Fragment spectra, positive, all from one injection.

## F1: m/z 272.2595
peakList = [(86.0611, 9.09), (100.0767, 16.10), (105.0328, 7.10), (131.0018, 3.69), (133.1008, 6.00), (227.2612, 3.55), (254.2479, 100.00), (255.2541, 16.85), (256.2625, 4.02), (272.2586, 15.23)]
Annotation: C16H34NO2+; most likely C16H33NO2 as [M+H]+. No structure assigned. Elutes at 5.3 min.
Ranked candidates for C16H33NO2 [M+H]+: CCCCCCCCCCCCN1CCOC(O)C1 (in silico), p=11%; none of these, p=89%
Assigned peaks: 86.0611 C4H8NO+ (loss of C12H26O); 100.0767 C5H10NO+ (loss of C11H24O); 133.1008 C10H13+ (loss of C6H21NO2); 254.2479 C16H32NO+ (loss of H2O); 272.2586 C16H34NO2+ (precursor)

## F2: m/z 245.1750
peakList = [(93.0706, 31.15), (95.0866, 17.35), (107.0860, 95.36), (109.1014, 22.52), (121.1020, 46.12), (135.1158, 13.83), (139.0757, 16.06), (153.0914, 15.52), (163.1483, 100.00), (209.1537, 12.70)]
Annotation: C13H25O4+; most likely C13H24O4 as [M+H]+. No structure assigned. Class: Prenol lipids. Elutes at 3.2 min.
Assigned peaks: 93.0706 C7H9+ (loss of C6H16O4); 95.0866 C7H11+ (loss of C6H14O4); 107.0860 C8H11+ (loss of C5H14O4); 109.1014 C8H13+ (loss of C5H12O4); 121.1020 C9H13+ (loss of C4H12O4); 135.1158 C10H15+ (loss of C3H10O4); 163.1483 C12H19+ (loss of CH6O4); 209.1537 C13H21O2+ (loss of 2 H2O)

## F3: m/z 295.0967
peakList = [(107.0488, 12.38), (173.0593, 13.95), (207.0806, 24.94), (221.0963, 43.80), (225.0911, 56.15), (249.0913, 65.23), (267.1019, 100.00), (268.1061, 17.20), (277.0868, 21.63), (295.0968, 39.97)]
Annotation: Ion formula C18H15O4+; adduct and structure open. Elutes at 3.8 min.
Assigned peaks: 107.0488 C7H7O+ (loss of C11H8O3); 173.0593 C11H9O2+ (loss of C7H6O2); 207.0806 C15H11O+ (loss of C3H4O3); 221.0963 C16H13O+ (loss of C2H2O3); 225.0911 C15H13O2+ (loss of C3H2O2); 249.0913 C17H13O2+ (loss of CH2O2); 267.1019 C17H15O3+ (loss of CO); 277.0868 C18H13O3+ (loss of H2O); 295.0968 C18H15O4+ (precursor)

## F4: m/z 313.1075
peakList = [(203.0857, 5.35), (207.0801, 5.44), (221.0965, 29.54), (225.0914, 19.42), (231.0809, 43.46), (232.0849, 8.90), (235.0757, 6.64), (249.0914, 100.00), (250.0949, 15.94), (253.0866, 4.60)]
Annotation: C18H17O5+; most likely C18H16O5 as [M+H]+. No structure assigned. Elutes at 3.6 min.
Assigned peaks: 203.0857 C16H11+ (loss of C2H6O5); 207.0801 C15H11O+ (loss of C3H6O4); 221.0965 C16H13O+ (loss of C2H4O4); 225.0914 C15H13O2+ (loss of C3H4O3); 231.0809 C17H11O+ (loss of CH6O4); 235.0757 C16H11O2+ (loss of C2H6O3); 249.0914 C17H13O2+ (loss of CH2O2 + H2O); 253.0866 C16H13O3+ (loss of C2H4O2)

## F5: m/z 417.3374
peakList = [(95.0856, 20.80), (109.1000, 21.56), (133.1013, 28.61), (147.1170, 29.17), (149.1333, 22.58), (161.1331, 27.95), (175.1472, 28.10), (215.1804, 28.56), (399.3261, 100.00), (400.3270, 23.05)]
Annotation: Ion formula C27H45O3+; adduct and structure open. Class: Steroids and steroid derivatives. Elutes at 6.9 min.
Assigned peaks: 95.0856 C7H11+; 109.1000 C8H13+; 133.1013 C10H13+; 147.1170 C11H15+; 149.1333 C11H17+; 161.1331 C12H17+; 175.1472 C13H19+; 215.1804 C16H23+; 399.3261 C27H43O2+ (loss of H2O)

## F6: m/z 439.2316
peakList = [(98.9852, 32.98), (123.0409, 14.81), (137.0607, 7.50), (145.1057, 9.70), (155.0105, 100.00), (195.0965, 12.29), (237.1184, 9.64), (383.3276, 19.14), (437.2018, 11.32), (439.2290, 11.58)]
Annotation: No annotation. Elutes at 6.2 min.

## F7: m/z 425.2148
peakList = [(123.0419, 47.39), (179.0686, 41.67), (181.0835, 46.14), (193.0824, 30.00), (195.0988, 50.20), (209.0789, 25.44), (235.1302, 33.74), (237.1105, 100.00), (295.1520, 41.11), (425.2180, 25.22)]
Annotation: C20H34NaO8+; most likely C20H34O8 as [M+Na]+. No structure assigned. Elutes at 11.2 min.
Assigned peaks: 179.0686 C8H12NaO3+; 181.0835 C8H14NaO3+; 193.0824 C9H14NaO3+; 195.0988 C9H16NaO3+; 209.0789 C9H14NaO4+; 235.1302 C12H20NaO3+ (loss of C8H14O5); 425.2180 C20H34NaO8+ (precursor)

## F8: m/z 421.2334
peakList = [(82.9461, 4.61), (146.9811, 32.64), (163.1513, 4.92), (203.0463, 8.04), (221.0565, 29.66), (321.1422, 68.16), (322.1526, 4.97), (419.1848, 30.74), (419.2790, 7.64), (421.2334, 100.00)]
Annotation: C18H39NaO7P+; most likely C18H39O7P as [M+Na]+. No structure assigned. Class: Organic phosphoric acids and derivatives. Elutes at 6.6 min.
Ranked candidates for C18H39O7P [M+Na]+: Tri(butoxyethyl)phosphate, CCCCOCCOP(=O)(OCCOCCCC)OCCOCCCC, p=16%; none of these, p=84%
Assigned peaks: 146.9811 C2H5NaO4P+; 321.1422 C12H27NaO6P+ (loss of C6H12O); 421.2334 C18H39NaO7P+ (precursor)

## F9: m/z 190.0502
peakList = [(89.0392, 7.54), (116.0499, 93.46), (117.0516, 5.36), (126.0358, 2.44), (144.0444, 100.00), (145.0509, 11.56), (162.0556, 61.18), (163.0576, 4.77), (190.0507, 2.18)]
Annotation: Level 2: Kynurenic acid | C10H7NO3 | [M+H]+ | O=C(O)c1cc(=O)c2ccccc2[nH]1. Belongs to Organoheterocyclic compounds / Quinolines and derivatives. Elutes at 3.4 min.
Assigned peaks: 89.0392 C7H5+ (loss of C3H3NO3); 116.0499 C8H6N+ (loss of C2H2O3); 144.0444 C9H6NO+ (loss of CH2O2); 162.0556 C9H8NO2+ (loss of CO); 190.0507 C10H8NO3+ (precursor)

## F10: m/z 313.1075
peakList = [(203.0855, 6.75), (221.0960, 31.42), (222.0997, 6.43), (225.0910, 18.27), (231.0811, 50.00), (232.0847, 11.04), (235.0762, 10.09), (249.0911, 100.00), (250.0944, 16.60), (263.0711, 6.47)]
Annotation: C18H17O5+; most likely C18H16O5 as [M+H]+. No structure assigned. Elutes at 3.7 min.
Assigned peaks: 203.0855 C16H11+ (loss of C2H6O5); 221.0960 C16H13O+ (loss of C2H4O4); 225.0910 C15H13O2+ (loss of C3H4O3); 231.0811 C17H11O+ (loss of CH6O4); 235.0762 C16H11O2+ (loss of C2H6O3); 249.0911 C17H13O2+ (loss of CH2O2 + H2O); 263.0711 C17H11O3+ (loss of CH6O2)

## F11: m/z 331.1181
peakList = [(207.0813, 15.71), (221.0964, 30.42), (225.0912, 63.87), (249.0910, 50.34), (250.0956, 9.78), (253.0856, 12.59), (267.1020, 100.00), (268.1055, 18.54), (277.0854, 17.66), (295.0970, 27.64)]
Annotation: C18H19O6+; most likely C18H18O6 as [M+H]+. No structure assigned. Elutes at 3.8 min.
Assigned peaks: 207.0813 C15H11O+ (loss of C3H8O5); 221.0964 C16H13O+ (loss of C2H6O5); 225.0912 C15H13O2+ (loss of C3H6O4); 249.0910 C17H13O2+ (loss of CH6O4); 253.0856 C16H13O3+ (loss of C2H6O3); 267.1020 C17H15O3+ (loss of CH2O2 + H2O); 277.0854 C18H13O3+ (loss of 3 H2O); 295.0970 C18H15O4+ (loss of 2 H2O)

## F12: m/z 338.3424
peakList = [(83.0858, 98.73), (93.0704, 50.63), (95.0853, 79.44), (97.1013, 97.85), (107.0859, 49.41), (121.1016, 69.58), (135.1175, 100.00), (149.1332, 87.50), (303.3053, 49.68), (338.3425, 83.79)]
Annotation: Ion formula C22H44NO+; adduct and structure open. Class: Fatty Acyls. Elutes at 9.0 min.
Assigned peaks: 83.0858 C6H11+; 93.0704 C7H9+; 95.0853 C7H11+; 97.1013 C7H13+; 107.0859 C8H11+; 121.1016 C9H13+; 135.1175 C10H15+; 149.1332 C11H17+ (loss of C11H27NO); 303.3053 C22H39+ (loss of H2O + NH3); 338.3425 C22H44NO+ (precursor)

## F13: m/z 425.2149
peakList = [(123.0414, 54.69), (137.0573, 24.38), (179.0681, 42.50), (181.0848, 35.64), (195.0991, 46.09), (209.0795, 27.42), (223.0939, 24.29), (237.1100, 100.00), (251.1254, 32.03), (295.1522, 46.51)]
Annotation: C20H34NaO8+; most likely C20H34O8 as [M+Na]+. No structure assigned. Elutes at 10.7 min.
Assigned peaks: 137.0573 C6H10NaO2+; 179.0681 C8H12NaO3+; 195.0991 C9H16NaO3+; 223.0939 C10H16NaO4+; 251.1254 C12H20NaO4+ (loss of C8H14O4)

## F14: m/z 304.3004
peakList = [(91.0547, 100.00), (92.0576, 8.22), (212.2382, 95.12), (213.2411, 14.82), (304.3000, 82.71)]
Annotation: [M]+ of C21H38N: Benzododecinium, CCCCCCCCCCCC[N+](C)(C)Cc1ccccc1, or an isomer much like it. Class: Benzene and substituted derivatives. Elutes at 6.3 min.
Ranked candidates for C21H38N [M]+: Benzododecinium, CCCCCCCCCCCC[N+](C)(C)Cc1ccccc1, p=96%; none of these, p=4%
Assigned peaks: 91.0547 C7H7+; 212.2382 C14H30N+ (loss of C7H8); 304.3000 C21H38N+ (precursor)

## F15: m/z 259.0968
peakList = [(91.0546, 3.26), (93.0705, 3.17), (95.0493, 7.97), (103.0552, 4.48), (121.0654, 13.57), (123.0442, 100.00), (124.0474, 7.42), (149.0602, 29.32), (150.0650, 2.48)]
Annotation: Ion formula C15H15O4+; adduct and structure open. Elutes at 4.0 min.
Assigned peaks: 95.0493 C6H7O+ (loss of C9H8O3); 103.0552 C8H7+ (loss of C7H8O4); 121.0654 C8H9O+ (loss of C7H6O3); 149.0602 C9H9O2+ (loss of C6H6O2)

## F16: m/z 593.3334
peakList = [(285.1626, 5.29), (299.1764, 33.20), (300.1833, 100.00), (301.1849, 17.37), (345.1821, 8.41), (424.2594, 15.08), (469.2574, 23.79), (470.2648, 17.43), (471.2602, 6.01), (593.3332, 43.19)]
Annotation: C33H45N4O6+; most likely C33H44N4O6 as [M+H]+. No structure assigned. Class: Tetrapyrroles and derivatives. Elutes at 4.4 min.
Ranked candidates for C33H44N4O6 [M+H]+: Urobilinogen, CCC1=C(C)C(Cc2[nH]c(Cc3[nH]c(CC4NC(=O)C(C)=C4CC)c(C)c3CCC(=O)O)c(CCC(=O)O)c2C)NC1=O, p=49%; CCC=C(C)C(Cc1[nH]c(C=C2N=C(CC3NC(=O)C(C)=C3CC)C(C)=C2CCC(=O)O)c(CCC(=O)O)c1C)NC=O, p=4%; none of these, p=47%
Assigned peaks: 299.1764 C18H23N2O2+; 345.1821 C19H25N2O4+; 424.2594 C25H34N3O3+ (loss of C8H11NO3); 469.2574 C28H37O6+ (loss of C5H8N4); 470.2648 C26H36N3O5+ (loss of C7H9NO); 593.3332 C33H45N4O6+ (precursor)

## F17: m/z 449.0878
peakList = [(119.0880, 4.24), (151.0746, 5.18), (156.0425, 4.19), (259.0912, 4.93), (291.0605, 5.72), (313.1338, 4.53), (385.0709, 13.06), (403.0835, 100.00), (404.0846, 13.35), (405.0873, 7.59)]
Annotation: C24H17O9+; most likely C24H16O9 as [M+H]+. No structure assigned. Elutes at 4.1 min.
Ranked candidates for C24H16O9 [M+H]+: CC(C(=O)O)c1c(O)cc2c(c1C(=O)O)C1(OC(=O)c3ccccc31)c1ccc(O)cc1O2, p=4%; 11-O-Demethyl-6-deoxypradinone I, Cc1cc2c(c(O)c1C(=O)O)-c1c(cc3c(c1O)C(=O)c1cc(O)cc(O)c1C3=O)CC2O, p=4%; CC(C(=O)O)c1ccc2c(c1C(=O)O)C(=O)OC21c2ccc(O)cc2Oc2cc(O)ccc21, p=4%; none of these, p=88%
Assigned peaks: 385.0709 C23H13O6+ (loss of CH2O2 + H2O); 403.0835 C23H15O7+ (loss of CH2O2)

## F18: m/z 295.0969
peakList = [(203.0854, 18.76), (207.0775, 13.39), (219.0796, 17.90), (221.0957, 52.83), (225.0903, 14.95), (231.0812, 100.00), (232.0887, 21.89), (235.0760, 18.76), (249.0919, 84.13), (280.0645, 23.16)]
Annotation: Ion formula C18H15O4+; adduct and structure open. Elutes at 3.7 min.
Assigned peaks: 203.0854 C16H11+ (loss of C2H4O4); 219.0796 C16H11O+ (loss of C2H4O3); 221.0957 C16H13O+ (loss of C2H2O3); 225.0903 C15H13O2+ (loss of C3H2O2); 231.0812 C17H11O+ (loss of CH2O2 + H2O); 235.0760 C16H11O2+ (loss of C2H4O2); 249.0919 C17H13O2+ (loss of CH2O2)

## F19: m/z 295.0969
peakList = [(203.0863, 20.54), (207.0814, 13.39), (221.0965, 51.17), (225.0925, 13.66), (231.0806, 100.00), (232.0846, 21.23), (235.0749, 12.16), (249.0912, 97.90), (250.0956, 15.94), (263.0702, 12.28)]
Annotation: Ion formula C18H15O4+; adduct and structure open. Elutes at 3.6 min.
Assigned peaks: 203.0863 C16H11+ (loss of C2H4O4); 207.0814 C15H11O+ (loss of C3H4O3); 221.0965 C16H13O+ (loss of C2H2O3); 225.0925 C15H13O2+ (loss of C3H2O2); 231.0806 C17H11O+ (loss of CH2O2 + H2O); 235.0749 C16H11O2+ (loss of C2H4O2); 249.0912 C17H13O2+ (loss of CH2O2); 263.0702 C17H11O3+ (loss of CH4O)

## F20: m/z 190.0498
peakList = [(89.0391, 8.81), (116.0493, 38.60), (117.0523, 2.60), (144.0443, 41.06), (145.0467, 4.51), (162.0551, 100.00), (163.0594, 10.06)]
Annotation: C10H7NO3, seen as [M+H]+. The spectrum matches Kynurenic acid, O=C(O)c1cc(=O)c2ccccc2[nH]1 (MSI level 2). Alternative with the same formula: 1-oxo-1,2-dihydroisoquinoline-3-carboxylic acid (O=C(O)c1cc2ccccc2c(=O)[nH]1). Belongs to Organoheterocyclic compounds / Quinolines and derivatives. Elutes at 1.6 min.
Assigned peaks: 89.0391 C7H5+ (loss of C3H3NO3); 116.0493 C8H6N+ (loss of C2H2O3); 144.0443 C9H6NO+ (loss of CH2O2); 162.0551 C9H8NO2+ (loss of CO)

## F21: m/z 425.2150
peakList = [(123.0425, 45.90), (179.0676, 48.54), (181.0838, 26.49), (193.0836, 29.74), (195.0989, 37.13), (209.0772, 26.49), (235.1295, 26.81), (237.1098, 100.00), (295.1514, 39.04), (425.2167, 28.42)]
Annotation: C20H34NaO8+; most likely C20H34O8 as [M+Na]+. No structure assigned. Elutes at 11.7 min.
Assigned peaks: 179.0676 C8H12NaO3+; 181.0838 C8H14NaO3+; 193.0836 C9H14NaO3+; 195.0989 C9H16NaO3+; 209.0772 C9H14NaO4+; 235.1295 C12H20NaO3+ (loss of C8H14O5); 295.1514 C14H24NaO5+ (loss of C6H10O3); 425.2167 C20H34NaO8+ (precursor)

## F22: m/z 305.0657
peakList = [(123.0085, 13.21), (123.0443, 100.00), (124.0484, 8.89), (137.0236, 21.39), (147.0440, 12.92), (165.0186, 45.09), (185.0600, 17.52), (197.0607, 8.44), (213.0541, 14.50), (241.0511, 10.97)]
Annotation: C15H13O7+; most likely C15H12O7 as [M+H]+. No structure assigned. Elutes at 3.2 min.
Assigned peaks: 137.0236 C7H5O3+ (loss of C8H8O4); 147.0440 C9H7O2+ (loss of C6H6O5); 165.0186 C8H5O4+ (loss of C7H8O3); 185.0600 C12H9O2+ (loss of C3H4O5); 197.0607 C13H9O2+ (loss of C2H4O5); 213.0541 C13H9O3+ (loss of C2H4O4); 241.0511 C14H9O4+ (loss of CH2O2 + H2O)

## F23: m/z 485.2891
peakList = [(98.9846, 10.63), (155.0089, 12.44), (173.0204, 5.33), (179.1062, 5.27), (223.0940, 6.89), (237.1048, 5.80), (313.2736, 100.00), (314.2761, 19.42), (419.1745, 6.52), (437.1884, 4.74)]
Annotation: Level 3: C22H45O9P | [M+H]+ | LPG 16:0 or isomer. Class: lysophosphatidylglycerol. Elutes at 6.7 min.
Assigned peaks: 173.0204 C3H10O6P+; 313.2736 C19H37O3+ (loss of C3H9O6P)

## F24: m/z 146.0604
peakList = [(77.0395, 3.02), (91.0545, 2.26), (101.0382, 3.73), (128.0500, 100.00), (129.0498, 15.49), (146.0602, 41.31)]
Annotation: Ion formula C9H8NO+; adduct and structure open. Class: Isoquinolines and derivatives. Elutes at 3.1 min.
Assigned peaks: 128.0500 C9H6N+ (loss of H2O); 146.0602 C9H8NO+ (precursor)

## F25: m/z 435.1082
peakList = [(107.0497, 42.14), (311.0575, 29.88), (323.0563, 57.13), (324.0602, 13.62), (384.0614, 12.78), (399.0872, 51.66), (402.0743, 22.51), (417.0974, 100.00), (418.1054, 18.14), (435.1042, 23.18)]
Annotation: C24H19O8+; most likely C24H18O8 as [M+H]+. No structure assigned. Elutes at 4.1 min.
Assigned peaks: 107.0497 C7H7O+; 311.0575 C17H11O6+ (loss of C7H8O2); 323.0563 C18H11O6+ (loss of C6H8O2); 399.0872 C24H15O6+ (loss of 2 H2O); 417.0974 C24H17O7+ (loss of H2O); 435.1042 C24H19O8+ (precursor)

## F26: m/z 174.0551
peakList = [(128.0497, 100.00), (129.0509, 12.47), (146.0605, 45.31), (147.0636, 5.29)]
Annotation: Ion formula C10H8NO2+; adduct and structure open. Class: Indoles and derivatives. Elutes at 1.5 min.
Ranked candidates for C10H9NO3 [M+H-H2O]+: (2-oxo-2,3-dihydro-1H-indol-3-yl)acetic acid, O=C(O)CC1C(O)=Nc2ccccc21, p=30%; none of these, p=70%
Assigned peaks: 128.0497 C9H6N+ (loss of CH2O2); 146.0605 C9H8NO+ (loss of CO)

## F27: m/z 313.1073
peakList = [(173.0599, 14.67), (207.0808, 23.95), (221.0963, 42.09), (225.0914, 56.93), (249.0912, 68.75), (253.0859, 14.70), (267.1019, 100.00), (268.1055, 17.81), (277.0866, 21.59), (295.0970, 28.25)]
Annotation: Ion formula C18H17O5+; adduct and structure open. Elutes at 3.7 min.
Assigned peaks: 173.0599 C11H9O2+ (loss of C7H8O3); 207.0808 C15H11O+ (loss of C3H6O4); 221.0963 C16H13O+ (loss of C2H4O4); 225.0914 C15H13O2+ (loss of C3H4O3); 249.0912 C17H13O2+ (loss of CH2O2 + H2O); 253.0859 C16H13O3+ (loss of C2H4O2); 267.1019 C17H15O3+ (loss of CH2O2); 277.0866 C18H13O3+ (loss of 2 H2O); 295.0970 C18H15O4+ (loss of H2O)

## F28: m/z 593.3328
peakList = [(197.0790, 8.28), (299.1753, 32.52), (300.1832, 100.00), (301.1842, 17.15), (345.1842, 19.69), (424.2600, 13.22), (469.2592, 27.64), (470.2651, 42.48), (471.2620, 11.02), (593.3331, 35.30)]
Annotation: C33H45N4O6+; most likely C33H44N4O6 as [M+H]+. No structure assigned. Class: Tetrapyrroles and derivatives. Elutes at 4.4 min.
Ranked candidates for C33H44N4O6 [M+H]+: Urobilinogen, CCC1=C(C)C(Cc2[nH]c(Cc3[nH]c(CC4NC(=O)C(C)=C4CC)c(C)c3CCC(=O)O)c(CCC(=O)O)c2C)NC1=O, p=49%; CCC=C(C)C(Cc1[nH]c(C=C2N=C(CC3NC(=O)C(C)=C3CC)C(C)=C2CCC(=O)O)c(CCC(=O)O)c1C)NC=O, p=4%; none of these, p=47%
Assigned peaks: 299.1753 C18H23N2O2+; 424.2600 C25H34N3O3+ (loss of C8H11NO3); 469.2592 C28H37O6+ (loss of C5H8N4); 470.2651 C26H36N3O5+ (loss of C7H9NO); 593.3331 C33H45N4O6+ (precursor)

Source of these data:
Sample origin: Ceratotherium simum simum
Acquired on: maXis
Study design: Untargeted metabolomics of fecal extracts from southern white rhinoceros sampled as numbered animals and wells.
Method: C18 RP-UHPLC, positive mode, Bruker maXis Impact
Extract: methanol
Material: feces
Dataset: SD Zoo - TheWilds - Maxis
Repository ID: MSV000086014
